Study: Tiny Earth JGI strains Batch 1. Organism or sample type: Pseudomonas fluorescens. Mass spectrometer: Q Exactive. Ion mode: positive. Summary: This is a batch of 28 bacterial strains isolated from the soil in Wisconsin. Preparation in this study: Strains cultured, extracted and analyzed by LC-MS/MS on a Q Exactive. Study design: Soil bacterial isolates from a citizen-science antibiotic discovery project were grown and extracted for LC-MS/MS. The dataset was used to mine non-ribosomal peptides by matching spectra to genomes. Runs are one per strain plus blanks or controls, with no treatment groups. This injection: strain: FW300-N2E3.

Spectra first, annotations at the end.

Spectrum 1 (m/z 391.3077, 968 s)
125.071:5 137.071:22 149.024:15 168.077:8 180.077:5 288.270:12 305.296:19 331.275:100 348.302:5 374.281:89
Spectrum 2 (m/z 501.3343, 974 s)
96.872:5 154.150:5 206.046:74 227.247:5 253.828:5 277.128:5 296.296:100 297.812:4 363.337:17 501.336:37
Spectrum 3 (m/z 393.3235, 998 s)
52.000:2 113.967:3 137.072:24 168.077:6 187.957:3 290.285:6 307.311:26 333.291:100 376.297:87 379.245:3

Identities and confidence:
1 (391.3077): Ion formula probably C22H39N4O2+.
Fragment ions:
- m/z 374.281 C22H36N3O2+ loss of NH3
- m/z 348.302 C21H38N3O+ loss of HNCO
- m/z 331.275 C21H35N2O+ loss of CH4N2O
- m/z 305.296 C20H37N2+ loss of C2H2N2O2
- m/z 288.270 C20H34N+
- m/z 180.077 C8H10N3O2+
- m/z 168.077 C7H10N3O2+
- m/z 137.071 C7H9N2O+
- m/z 125.071 C6H9N2O+
2 (501.3343): Not annotated.
3 (393.3235): Ion formula C22H41N4O2+; adduct and structure open.
Fragment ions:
- m/z 376.297 C22H38N3O2+ loss of NH3
- m/z 333.291 C21H37N2O+ loss of CH4N2O
- m/z 307.311 C20H39N2+ loss of C2H2N2O2
- m/z 290.285 C20H36N+
- m/z 168.077 C7H10N3O2+
- m/z 137.072 C7H9N2O+
